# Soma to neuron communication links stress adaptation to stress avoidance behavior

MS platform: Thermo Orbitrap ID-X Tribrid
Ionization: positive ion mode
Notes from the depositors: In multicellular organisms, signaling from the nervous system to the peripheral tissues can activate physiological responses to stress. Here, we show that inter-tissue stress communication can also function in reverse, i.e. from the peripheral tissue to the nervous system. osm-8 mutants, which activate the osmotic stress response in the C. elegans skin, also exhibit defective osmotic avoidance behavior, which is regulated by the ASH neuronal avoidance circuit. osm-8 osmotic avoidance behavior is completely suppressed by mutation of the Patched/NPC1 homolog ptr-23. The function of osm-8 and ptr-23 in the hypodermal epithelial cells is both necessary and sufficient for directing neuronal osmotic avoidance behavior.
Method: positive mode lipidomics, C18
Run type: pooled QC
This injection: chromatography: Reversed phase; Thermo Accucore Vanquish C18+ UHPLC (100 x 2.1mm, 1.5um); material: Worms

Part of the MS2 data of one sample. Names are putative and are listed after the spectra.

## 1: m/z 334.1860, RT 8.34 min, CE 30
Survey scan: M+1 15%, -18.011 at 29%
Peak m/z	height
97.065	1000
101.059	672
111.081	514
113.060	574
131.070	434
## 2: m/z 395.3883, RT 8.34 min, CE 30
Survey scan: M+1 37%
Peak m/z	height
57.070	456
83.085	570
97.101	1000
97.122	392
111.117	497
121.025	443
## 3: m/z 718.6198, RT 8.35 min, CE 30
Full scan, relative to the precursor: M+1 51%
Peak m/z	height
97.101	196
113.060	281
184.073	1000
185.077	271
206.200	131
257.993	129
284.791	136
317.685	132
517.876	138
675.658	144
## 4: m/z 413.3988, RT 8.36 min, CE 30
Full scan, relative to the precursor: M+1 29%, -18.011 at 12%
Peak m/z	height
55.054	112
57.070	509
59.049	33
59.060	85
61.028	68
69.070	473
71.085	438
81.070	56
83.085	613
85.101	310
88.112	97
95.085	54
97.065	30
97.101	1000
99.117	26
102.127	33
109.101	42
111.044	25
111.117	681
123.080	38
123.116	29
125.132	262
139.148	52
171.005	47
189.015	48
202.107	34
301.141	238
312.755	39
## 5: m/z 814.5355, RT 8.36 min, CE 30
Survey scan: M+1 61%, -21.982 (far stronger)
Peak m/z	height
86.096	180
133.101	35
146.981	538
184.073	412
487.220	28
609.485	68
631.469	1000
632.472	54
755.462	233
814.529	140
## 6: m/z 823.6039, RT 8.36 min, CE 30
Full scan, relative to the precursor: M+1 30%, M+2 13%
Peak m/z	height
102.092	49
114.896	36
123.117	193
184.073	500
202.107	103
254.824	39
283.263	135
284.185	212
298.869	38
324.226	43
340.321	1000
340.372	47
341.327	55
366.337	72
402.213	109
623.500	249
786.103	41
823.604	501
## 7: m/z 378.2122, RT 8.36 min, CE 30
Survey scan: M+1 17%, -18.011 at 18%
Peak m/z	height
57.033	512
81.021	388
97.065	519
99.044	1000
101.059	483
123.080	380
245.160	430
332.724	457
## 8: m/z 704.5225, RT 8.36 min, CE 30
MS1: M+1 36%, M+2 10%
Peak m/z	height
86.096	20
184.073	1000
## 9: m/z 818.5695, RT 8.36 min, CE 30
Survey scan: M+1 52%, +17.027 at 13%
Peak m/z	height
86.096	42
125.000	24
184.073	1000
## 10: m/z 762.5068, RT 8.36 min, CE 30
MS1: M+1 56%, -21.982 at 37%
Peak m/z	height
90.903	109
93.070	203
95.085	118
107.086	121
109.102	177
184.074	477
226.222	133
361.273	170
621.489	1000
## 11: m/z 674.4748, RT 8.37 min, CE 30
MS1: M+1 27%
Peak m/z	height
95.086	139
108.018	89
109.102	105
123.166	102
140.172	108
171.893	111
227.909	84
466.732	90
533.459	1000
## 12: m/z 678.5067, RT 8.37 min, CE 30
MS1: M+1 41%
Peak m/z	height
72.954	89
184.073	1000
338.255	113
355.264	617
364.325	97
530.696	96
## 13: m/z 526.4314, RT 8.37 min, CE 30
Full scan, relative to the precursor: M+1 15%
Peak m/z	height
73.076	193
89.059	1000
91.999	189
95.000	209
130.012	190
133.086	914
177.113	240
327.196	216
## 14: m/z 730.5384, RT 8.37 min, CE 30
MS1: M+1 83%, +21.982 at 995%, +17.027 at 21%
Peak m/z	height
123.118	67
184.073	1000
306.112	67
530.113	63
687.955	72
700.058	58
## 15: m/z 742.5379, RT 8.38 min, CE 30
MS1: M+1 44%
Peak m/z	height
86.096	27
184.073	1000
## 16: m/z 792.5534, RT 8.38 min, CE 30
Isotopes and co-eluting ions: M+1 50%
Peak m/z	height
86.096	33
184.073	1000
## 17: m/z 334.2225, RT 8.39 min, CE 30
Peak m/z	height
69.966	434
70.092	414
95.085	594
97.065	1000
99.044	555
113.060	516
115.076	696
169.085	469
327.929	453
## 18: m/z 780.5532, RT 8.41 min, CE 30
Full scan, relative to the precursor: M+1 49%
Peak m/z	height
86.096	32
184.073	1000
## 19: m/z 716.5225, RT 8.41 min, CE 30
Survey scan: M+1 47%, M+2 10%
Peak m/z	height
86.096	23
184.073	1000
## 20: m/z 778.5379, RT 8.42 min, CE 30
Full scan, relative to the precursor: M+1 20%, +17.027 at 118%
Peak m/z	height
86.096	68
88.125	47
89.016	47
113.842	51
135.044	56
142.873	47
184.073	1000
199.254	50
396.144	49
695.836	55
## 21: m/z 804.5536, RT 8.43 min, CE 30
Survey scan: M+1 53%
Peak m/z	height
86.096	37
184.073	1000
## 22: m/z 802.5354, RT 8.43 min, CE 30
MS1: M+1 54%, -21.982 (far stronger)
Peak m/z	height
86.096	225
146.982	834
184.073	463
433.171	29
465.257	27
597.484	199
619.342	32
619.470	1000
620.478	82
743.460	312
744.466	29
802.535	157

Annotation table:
1 (334.1860): The ion is C15H28NO7+. Confidence 0.93.
Peaks:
131.070 = C6H11O3+
113.060 = C6H9O2+
111.081 = C7H11O+
101.059 = C5H9O2+
97.065 = C6H9O+
2 (395.3883): The ion is C26H51O2+. Confidence 0.92.
Ranked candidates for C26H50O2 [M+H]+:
Myristoleyl laurate, CCCCC=CCCCCCCCCOC(=O)CCCCCCCCCCC (0.10)
octyl (Z)-octadec-9-enoate, CCCCCCCCC=CCCCCCCCC(=O)OCCCCCCCC (0.07)
other (0.83)
Peaks:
111.117 = C8H15+
97.101 = C7H13+
83.085 = C6H11+
57.070 = C4H9+
3 (718.6198): Unknown.
4 (413.3988): Ion C26H53O3+, likely [M+H]+ of C26H52O3; structure open. Confidence 0.97.
Peaks:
139.148 = C10H19+
125.132 = C9H17+
111.117 = C8H15+
109.101 = C8H13+
97.101 = C7H13+
95.085 = C7H11+
85.101 = C6H13+
83.085 = C6H11+
81.070 = C6H9+
71.085 = C5H11+
69.070 = C5H9+
61.028 = C2H5O2+
57.070 = C4H9+
55.054 = C4H7+
5 (814.5355): Ion C45H78NNaO8P+, likely [M+Na]+ of C45H78NO8P; structure open. Likely class: Glycerophospholipids.
Peaks:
814.529 = C45H78NNaO8P+ precursor
755.462 = C42H69NaO8P+ (loss of C3H9N)
146.981 = C2H5NaO4P+
86.096 = C5H12N+
6 (823.6039): Unknown.
7 (378.2122): The ion is C17H32NO8+. Confidence 0.98.
Peaks:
123.080 = C8H11O+
101.059 = C5H9O2+
99.044 = C5H7O2+
97.065 = C6H9O+
57.033 = C3H5O+
8 (704.5225): Ion C38H75NO8P+, likely [M+H]+ of C38H74NO8P; structure open. Likely class: Glycerophospholipids.
Peaks:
184.073 = C5H15NO4P+
9 (818.5695): The ion is C47H81NO8P+. Confidence 0.94.
Peaks:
184.073 = C5H15NO4P+
86.096 = C5H12N+
10 (762.5068): The ion is C43H73NO8P+. Likely class: Glycerophospholipids. Confidence 0.95.
Peaks:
621.489 = C37H68NO4P+•
361.273 = C23H37O3+
184.074 = C5H15NO4P+
109.102 = C8H13+
107.086 = C8H11+
95.085 = C7H11+
93.070 = C7H9+
11 (674.4748): PE 31:2, C36H68NO8P, [M+H]+; phosphatidylethanolamine by its class-specific fragments.
Peaks:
95.086 = C7H11+
12 (678.5067): Lipid: PC 28:0 (C36H72NO8P, [M+H]+).
Peaks:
355.264 = C24H35O2+
184.073 = C5H15NO4P+
13 (526.4314): The ion is C27H60NO8+. Likely class: Organooxygen compounds.
14 (730.5384): PC 32:2, C40H76NO8P, [M+H]+; phosphatidylcholine by its class-specific fragments.
Peaks:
184.073 = C5H15NO4P+
123.118 = C9H15+
15 (742.5379): Ion C41H77NO8P+, likely [M+H]+ of C41H76NO8P; structure open. Likely class: Glycerophospholipids.
Peaks:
184.073 = C5H15NO4P+
16 (792.5534): Ion formula probably C45H79NO8P+.
Peaks:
184.073 = C5H15NO4P+
17 (334.2225): The ion is C16H32NO6+.
Peaks:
169.085 = C9H13O3+
115.076 = C6H11O2+
113.060 = C6H9O2+
99.044 = C5H7O2+
97.065 = C6H9O+
95.085 = C7H11+
18 (780.5532): Ion C44H79NO8P+, likely [M+H]+ of C44H78NO8P; structure open. Likely class: Glycerophospholipids.
Peaks:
184.073 = C5H15NO4P+
19 (716.5225): The ion is C39H75NO8P+.
Peaks:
184.073 = C5H15NO4P+
20 (778.5379): [M+H]+ of PC 36:6, C44H76NO8P (rule-based lipid annotation). Only the total of carbons and double bonds is known.
Peaks:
184.073 = C5H15NO4P+
135.044 = C8H7O2+
86.096 = C5H12N+
21 (804.5536): Lipid PC 38:7 (C46H78NO8P, [M+H]+); chains and positions are not fixed. Confidence 1.00.
Peaks:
184.073 = C5H15NO4P+
22 (802.5354): Ion C44H78NNaO8P+, likely [M+Na]+ of C44H78NO8P; structure open.
Peaks:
802.535 = C44H78NNaO8P+ precursor
743.460 = C41H69NaO8P+ (loss of C3H9N)
146.982 = C2H5NaO4P+
86.096 = C5H12N+
